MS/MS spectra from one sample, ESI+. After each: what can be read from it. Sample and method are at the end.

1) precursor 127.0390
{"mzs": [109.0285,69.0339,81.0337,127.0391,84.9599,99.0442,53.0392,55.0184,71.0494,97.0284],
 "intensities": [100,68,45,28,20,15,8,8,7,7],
 "annotation": ["C6H5O2+","C4H5O+","C5H5O+","C6H7O3+ precursor","","C5H7O2+","C4H5+","C3H3O+","C4H7O+","C5H5O2+"]}
Identity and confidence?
Composition C6H7O3+; not identified further. (p = 1.00). Elutes at 165 s.

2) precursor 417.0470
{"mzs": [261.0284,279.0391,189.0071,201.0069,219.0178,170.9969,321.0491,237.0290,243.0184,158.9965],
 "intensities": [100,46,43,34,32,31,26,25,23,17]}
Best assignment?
No confident match or formula. Elutes at 167 s.

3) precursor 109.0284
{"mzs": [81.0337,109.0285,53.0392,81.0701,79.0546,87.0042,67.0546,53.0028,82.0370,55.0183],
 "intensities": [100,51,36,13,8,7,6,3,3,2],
 "annotation": ["C5H5O+","C6H5O2+ precursor","C4H5+","","","","","","",""]}
Annotation?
Composition C6H5O2+; not identified further. (p = 1.00). Elutes at 167 s.
Ranked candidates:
0.27 1,4-benzoquinone, O=C1C=CC(=O)C=C1 as [M+H]+
0.10 5-Hydroxymethyl-2-furancarboxaldehyde, O=Cc1ccc(CO)o1 as [M+H-H2O]+
0.06 1,2-Benzoquinone, O=C1C=CC=CC1=O as [M+H]+
0.57 not listed

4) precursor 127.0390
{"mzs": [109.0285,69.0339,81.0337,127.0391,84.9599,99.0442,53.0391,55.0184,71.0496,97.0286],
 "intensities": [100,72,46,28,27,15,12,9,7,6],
 "annotation": ["C6H5O2+","C4H5O+","C5H5O+","C6H7O3+ precursor","","C5H7O2+","C4H5+","C3H3O+","C4H7O+","C5H5O2+"]}
What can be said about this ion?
Composition C6H7O3+; not identified further. (p = 1.00). Elutes at 196 s.

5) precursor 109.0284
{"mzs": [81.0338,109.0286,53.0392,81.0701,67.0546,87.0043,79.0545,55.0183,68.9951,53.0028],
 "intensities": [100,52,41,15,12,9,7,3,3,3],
 "annotation": ["C5H5O+","C6H5O2+ precursor","C4H5+","","","","","","",""]}
Best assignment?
Composition C6H5O2+; not identified further. (p = 1.00). Elutes at 197 s.
Ranked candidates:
0.27 1,4-benzoquinone, O=C1C=CC(=O)C=C1 as [M+H]+
0.10 5-Hydroxymethyl-2-furancarboxaldehyde, O=Cc1ccc(CO)o1 as [M+H-H2O]+
0.06 1,2-Benzoquinone, O=C1C=CC=CC1=O as [M+H]+
0.57 not listed

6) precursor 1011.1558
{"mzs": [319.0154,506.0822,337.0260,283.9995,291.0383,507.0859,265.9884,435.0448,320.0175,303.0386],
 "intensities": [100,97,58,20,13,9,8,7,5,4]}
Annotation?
No annotation. Elutes at 217 s.

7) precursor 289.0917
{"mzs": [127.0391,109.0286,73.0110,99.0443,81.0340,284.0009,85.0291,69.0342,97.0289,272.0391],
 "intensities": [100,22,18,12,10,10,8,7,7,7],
 "annotation": ["C6H7O3+","C6H5O2+","","C5H7O2+","C5H5O+","","C4H5O2+","C4H5O+","C5H5O2+",""]}
What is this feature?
Composition C12H17O8+; not identified further. (p = 1.00). Elutes at 222 s.

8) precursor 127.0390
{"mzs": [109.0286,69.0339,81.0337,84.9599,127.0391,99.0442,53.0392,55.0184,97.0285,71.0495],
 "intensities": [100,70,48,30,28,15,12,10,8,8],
 "annotation": ["C6H5O2+","C4H5O+","C5H5O+","","C6H7O3+ precursor","C5H7O2+","C4H5+","C3H3O+","C5H5O2+","C4H7O+"]}
Which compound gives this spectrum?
Composition C6H7O3+; not identified further. (p = 1.00). Elutes at 226 s.

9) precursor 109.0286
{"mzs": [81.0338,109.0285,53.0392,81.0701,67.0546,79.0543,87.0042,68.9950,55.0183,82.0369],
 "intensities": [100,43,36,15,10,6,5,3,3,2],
 "annotation": ["C5H5O+","C6H5O2+ precursor","C4H5+","","","","","","",""]}
Identity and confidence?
Composition C6H5O2+; not identified further. (p = 1.00). Elutes at 228 s.
Ranked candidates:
0.27 1,4-benzoquinone, O=C1C=CC(=O)C=C1 as [M+H]+
0.10 5-Hydroxymethyl-2-furancarboxaldehyde, O=Cc1ccc(CO)o1 as [M+H-H2O]+
0.06 1,2-Benzoquinone, O=C1C=CC=CC1=O as [M+H]+
0.57 not listed

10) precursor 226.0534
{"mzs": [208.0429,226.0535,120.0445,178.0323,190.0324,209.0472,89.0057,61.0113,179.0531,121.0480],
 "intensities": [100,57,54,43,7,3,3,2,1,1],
 "annotation": ["C10H10NO2S+","C10H12NO3S+ precursor","C7H6NO+","C9H8NOS+","C10H8NOS+","","","","",""]}
Best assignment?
Ion C10H12NO3S+, likely [M+H]+ of C10H11NO3S; structure open. (p = 0.96). Elutes at 246 s.
Ranked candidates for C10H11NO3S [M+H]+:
0.05 OCC1N=C(c2ccccc2O)SC1O (in silico)
0.04 Oc1ccccc1C1=NC(C(O)O)CS1 (in silico)
0.03 OCC1(O)CSC(c2ccccc2O)=N1 (in silico)
0.88 not listed

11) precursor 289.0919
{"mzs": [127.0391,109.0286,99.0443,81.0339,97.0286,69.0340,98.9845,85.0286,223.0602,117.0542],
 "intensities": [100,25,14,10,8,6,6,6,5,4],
 "annotation": ["C6H7O3+","C6H5O2+","C5H7O2+","C5H5O+","C5H5O2+","C4H5O+","","C4H5O2+","C11H11O5+",""]}
What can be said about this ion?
Composition C12H17O8+; not identified further. (p = 1.00). Elutes at 252 s.

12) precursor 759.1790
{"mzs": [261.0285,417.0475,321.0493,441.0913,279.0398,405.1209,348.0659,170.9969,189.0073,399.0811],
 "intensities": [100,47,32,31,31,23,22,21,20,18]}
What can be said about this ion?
Not annotated. Elutes at 255 s.

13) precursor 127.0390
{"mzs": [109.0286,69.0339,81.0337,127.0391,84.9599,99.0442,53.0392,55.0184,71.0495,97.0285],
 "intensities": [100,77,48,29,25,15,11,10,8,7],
 "annotation": ["C6H5O2+","C4H5O+","C5H5O+","C6H7O3+ precursor","","C5H7O2+","C4H5+","C3H3O+","C4H7O+","C5H5O2+"]}
What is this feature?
Composition C6H7O3+; not identified further. Possibly formed in the source. (p = 1.00). Elutes at 257 s.

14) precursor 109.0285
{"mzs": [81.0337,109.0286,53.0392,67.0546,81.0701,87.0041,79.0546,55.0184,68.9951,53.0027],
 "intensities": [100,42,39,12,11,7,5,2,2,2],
 "annotation": ["C5H5O+","C6H5O2+ precursor","C4H5+","","","","","","",""]}
Identity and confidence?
Composition C6H5O2+; not identified further. (p = 1.00). Elutes at 259 s.
Ranked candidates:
0.27 1,4-benzoquinone, O=C1C=CC(=O)C=C1 as [M+H]+
0.10 5-Hydroxymethyl-2-furancarboxaldehyde, O=Cc1ccc(CO)o1 as [M+H-H2O]+
0.06 1,2-Benzoquinone, O=C1C=CC=CC1=O as [M+H]+
0.57 not listed

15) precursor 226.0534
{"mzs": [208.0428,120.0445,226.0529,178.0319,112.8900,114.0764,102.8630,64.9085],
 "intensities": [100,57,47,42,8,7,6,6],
 "annotation": ["C10H10NO2S+","C7H6NO+","C10H12NO3S+ precursor","C9H8NOS+","","","",""]}
What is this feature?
Ion C10H12NO3S+, likely [M+H]+ of C10H11NO3S; structure open. (p = 0.95). Elutes at 277 s.
Ranked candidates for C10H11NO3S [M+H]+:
0.05 OCC1N=C(c2ccccc2O)SC1O (in silico)
0.04 Oc1ccccc1C1=NC(C(O)O)CS1 (in silico)
0.03 OCC1(O)CSC(c2ccccc2O)=N1 (in silico)
0.88 not listed

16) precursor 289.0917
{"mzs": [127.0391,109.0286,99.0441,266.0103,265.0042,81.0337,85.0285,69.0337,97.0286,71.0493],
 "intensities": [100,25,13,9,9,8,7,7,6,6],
 "annotation": ["C6H7O3+","C6H5O2+","C5H7O2+","","","C5H5O+","C4H5O2+","C4H5O+","C5H5O2+","C4H7O+"]}
What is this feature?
Composition C12H17O8+; not identified further. (p = 1.00). Elutes at 283 s.

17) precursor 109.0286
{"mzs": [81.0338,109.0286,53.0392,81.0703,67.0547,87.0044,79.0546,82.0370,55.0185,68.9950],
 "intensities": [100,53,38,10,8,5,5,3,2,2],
 "annotation": ["C5H5O+","C6H5O2+ precursor","C4H5+","","","","","","",""]}
Annotation?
Composition C6H5O2+; not identified further. (p = 1.00). Elutes at 291 s.
Ranked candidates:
0.27 1,4-benzoquinone, O=C1C=CC(=O)C=C1 as [M+H]+
0.10 5-Hydroxymethyl-2-furancarboxaldehyde, O=Cc1ccc(CO)o1 as [M+H-H2O]+
0.06 1,2-Benzoquinone, O=C1C=CC=CC1=O as [M+H]+
0.57 not listed

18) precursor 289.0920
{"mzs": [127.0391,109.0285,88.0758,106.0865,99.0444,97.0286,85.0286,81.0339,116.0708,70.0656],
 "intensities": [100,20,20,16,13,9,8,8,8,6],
 "annotation": ["C6H7O3+","C6H5O2+","","","C5H7O2+","C5H5O2+","C4H5O2+","C5H5O+","",""]}
What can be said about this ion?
Composition C12H17O8+; not identified further. (p = 1.00). Elutes at 316 s.

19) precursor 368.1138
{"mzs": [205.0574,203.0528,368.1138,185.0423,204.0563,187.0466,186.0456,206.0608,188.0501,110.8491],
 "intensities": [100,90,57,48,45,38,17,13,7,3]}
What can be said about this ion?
Unassigned. Elutes at 320 s.

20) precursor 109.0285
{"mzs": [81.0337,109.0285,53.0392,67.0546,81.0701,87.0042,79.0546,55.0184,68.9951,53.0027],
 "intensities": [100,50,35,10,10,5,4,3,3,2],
 "annotation": ["C5H5O+","C6H5O2+ precursor","C4H5+","","","","","","",""]}
Which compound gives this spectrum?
Composition C6H5O2+; not identified further. (p = 1.00). Elutes at 323 s.
Ranked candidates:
0.27 1,4-benzoquinone, O=C1C=CC(=O)C=C1 as [M+H]+
0.10 5-Hydroxymethyl-2-furancarboxaldehyde, O=Cc1ccc(CO)o1 as [M+H-H2O]+
0.06 1,2-Benzoquinone, O=C1C=CC=CC1=O as [M+H]+
0.57 not listed

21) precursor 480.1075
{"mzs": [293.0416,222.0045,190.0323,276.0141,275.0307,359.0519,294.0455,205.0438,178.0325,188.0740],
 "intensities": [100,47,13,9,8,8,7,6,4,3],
 "annotation": ["C13H13N2O2S2+","C10H8NOS2+","C10H8NOS+","","C13H11N2OS2+","C17H15N2O3S2+","","C10H9N2OS+","",""]}
Annotation?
Ion C21H26N3O4S3+, likely [M+H]+ of C21H25N3O4S3; structure open. (p = 0.95). Elutes at 326 s.

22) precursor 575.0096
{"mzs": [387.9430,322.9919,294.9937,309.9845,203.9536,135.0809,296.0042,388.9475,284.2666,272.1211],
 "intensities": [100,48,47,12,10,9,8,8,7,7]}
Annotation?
Unassigned. Elutes at 343 s.

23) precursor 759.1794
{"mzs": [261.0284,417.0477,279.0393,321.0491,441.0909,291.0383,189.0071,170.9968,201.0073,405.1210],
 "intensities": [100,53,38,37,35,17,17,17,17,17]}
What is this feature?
Unknown. Elutes at 346 s.

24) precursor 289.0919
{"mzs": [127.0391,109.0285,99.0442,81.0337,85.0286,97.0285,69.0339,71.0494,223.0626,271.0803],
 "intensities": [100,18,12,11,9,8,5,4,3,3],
 "annotation": ["C6H7O3+","C6H5O2+","C5H7O2+","C5H5O+","C4H5O2+","C5H5O2+","C4H5O+","C4H7O+","",""]}
What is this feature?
Composition C12H17O8+; not identified further. (p = 1.00). Elutes at 346 s.

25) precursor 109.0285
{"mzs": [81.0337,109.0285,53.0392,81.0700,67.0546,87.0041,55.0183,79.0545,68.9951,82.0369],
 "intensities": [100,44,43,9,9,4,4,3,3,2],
 "annotation": ["C5H5O+","C6H5O2+ precursor","C4H5+","","","","","","",""]}
Best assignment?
Composition C6H5O2+; not identified further. (p = 1.00). Elutes at 354 s.

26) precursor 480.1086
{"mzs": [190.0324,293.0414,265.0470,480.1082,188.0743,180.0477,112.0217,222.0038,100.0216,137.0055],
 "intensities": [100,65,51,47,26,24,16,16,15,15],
 "annotation": ["C10H8NOS+","C13H13N2O2S2+","C12H13N2OS2+","C21H26N3O4S3+ precursor","C8H14NO2S+","C9H10NOS+","C5H6NS+","C10H8NOS2+","C4H6NS+","C7H5OS+"]}
Best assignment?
Ion C21H26N3O4S3+, likely [M+H]+ of C21H25N3O4S3; structure open. (p = 0.98). Elutes at 356 s.

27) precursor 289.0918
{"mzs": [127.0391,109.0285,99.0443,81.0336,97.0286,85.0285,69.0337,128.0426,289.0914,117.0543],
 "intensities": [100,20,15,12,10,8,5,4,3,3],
 "annotation": ["C6H7O3+","C6H5O2+","C5H7O2+","C5H5O+","C5H5O2+","C4H5O2+","C4H5O+","","C12H17O8+ precursor",""]}
Which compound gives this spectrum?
Composition C12H17O8+; not identified further. (p = 1.00). Elutes at 377 s.

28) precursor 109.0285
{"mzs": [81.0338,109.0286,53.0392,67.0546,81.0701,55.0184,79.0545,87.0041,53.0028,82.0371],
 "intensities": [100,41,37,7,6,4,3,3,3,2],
 "annotation": ["C5H5O+","C6H5O2+ precursor","C4H5+","","","C3H3O+","","","",""]}
What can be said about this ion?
Composition C6H5O2+; not identified further. (p = 1.00). Elutes at 385 s.

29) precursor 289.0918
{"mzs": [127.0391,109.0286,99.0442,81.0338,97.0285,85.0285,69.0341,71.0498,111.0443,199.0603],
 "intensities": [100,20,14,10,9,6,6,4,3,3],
 "annotation": ["C6H7O3+","C6H5O2+","C5H7O2+","C5H5O+","C5H5O2+","C4H5O2+","C4H5O+","","",""]}
Best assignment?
Composition C12H17O8+; not identified further. (p = 1.00). Elutes at 407 s.

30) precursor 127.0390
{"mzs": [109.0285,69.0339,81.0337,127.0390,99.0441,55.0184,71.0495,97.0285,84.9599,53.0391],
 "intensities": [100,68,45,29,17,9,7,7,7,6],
 "annotation": ["C6H5O2+","C4H5O+","C5H5O+","C6H7O3+ precursor","C5H7O2+","C3H3O+","C4H7O+","C5H5O2+","","C4H5+"]}
What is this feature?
Composition C6H7O3+; not identified further. (p = 1.00) May be an in-source fragment of scan 29. Elutes at 410 s.

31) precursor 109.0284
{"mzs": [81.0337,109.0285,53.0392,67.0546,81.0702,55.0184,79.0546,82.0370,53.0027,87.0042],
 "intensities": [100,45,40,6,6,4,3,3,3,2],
 "annotation": ["C5H5O+","C6H5O2+ precursor","C4H5+","","","","","","",""]}
What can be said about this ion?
Composition C6H5O2+; not identified further. (p = 1.00). Elutes at 416 s.

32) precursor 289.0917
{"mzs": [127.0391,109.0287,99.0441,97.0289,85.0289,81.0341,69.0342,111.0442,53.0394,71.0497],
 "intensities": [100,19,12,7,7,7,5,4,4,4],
 "annotation": ["C6H7O3+","C6H5O2+","C5H7O2+","C5H5O2+","C4H5O2+","C5H5O+","C4H5O+","C6H7O2+","C4H5+",""]}
Best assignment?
Composition C12H17O8+; not identified further. (p = 1.00). Elutes at 438 s.

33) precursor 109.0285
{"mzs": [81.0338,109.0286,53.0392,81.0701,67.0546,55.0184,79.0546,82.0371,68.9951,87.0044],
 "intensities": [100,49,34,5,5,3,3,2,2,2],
 "annotation": ["C5H5O+","C6H5O2+ precursor","C4H5+","","","","","","",""]}
Annotation?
Composition C6H5O2+; not identified further. (p = 1.00). Elutes at 448 s.

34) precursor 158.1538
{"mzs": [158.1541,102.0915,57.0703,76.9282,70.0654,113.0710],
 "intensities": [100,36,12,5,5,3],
 "annotation": ["C9H20NO+ precursor","C5H12NO+","C4H9+","","C4H8N+",""]}
Which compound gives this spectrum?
Ion C9H20NO+, likely [M+H]+ of C9H19NO; structure open. (p = 0.90). Elutes at 467 s.
Ranked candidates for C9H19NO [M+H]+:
0.30 N,N-dibutylformamide, CCCCN(C=O)CCCC
0.70 not listed

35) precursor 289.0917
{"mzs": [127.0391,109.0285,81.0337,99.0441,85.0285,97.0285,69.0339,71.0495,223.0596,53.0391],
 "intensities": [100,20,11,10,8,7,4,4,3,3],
 "annotation": ["C6H7O3+","C6H5O2+","C5H5O+","C5H7O2+","C4H5O2+","C5H5O2+","C4H5O+","","",""]}
Which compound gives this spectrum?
Composition C12H17O8+; not identified further. (p = 1.00). Elutes at 468 s.

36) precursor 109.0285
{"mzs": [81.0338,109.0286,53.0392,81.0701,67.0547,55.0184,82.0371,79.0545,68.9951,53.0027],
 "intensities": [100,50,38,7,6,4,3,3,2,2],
 "annotation": ["C5H5O+","C6H5O2+ precursor","C4H5+","","","","","","",""]}
Which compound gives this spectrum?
Composition C6H5O2+; not identified further. (p = 1.00). Elutes at 478 s.
Ranked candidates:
0.27 1,4-benzoquinone, O=C1C=CC(=O)C=C1 as [M+H]+
0.10 5-Hydroxymethyl-2-furancarboxaldehyde, O=Cc1ccc(CO)o1 as [M+H-H2O]+
0.06 1,2-Benzoquinone, O=C1C=CC=CC1=O as [M+H]+
0.57 not listed

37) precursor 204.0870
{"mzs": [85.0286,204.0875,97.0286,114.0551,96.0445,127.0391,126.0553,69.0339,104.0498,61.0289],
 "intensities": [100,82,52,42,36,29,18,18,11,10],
 "annotation": ["C4H5O2+","C8H14NO5+ precursor","C5H5O2+","C5H8NO2+","C5H6NO+","C6H7O3+","C6H8NO2+","C4H5O+","C7H6N+","C2H5O2+"]}
Annotation?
Composition C8H14NO5+; not identified further. (p = 1.00). Elutes at 491 s.

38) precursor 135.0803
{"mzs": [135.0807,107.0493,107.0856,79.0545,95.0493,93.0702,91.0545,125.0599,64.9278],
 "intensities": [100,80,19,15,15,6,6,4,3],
 "annotation": ["C9H11O+ precursor","C7H7O+","C8H11+","C6H7+","C6H7O+","C7H9+","C7H7+","",""]}
Annotation?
Composition C9H11O+; not identified further. (p = 1.00). Elutes at 495 s.

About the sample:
Mass spectrometer: Q Exactive
Run type: standard
Treatment: iron added
Project: Cheese culture extracts 20190516
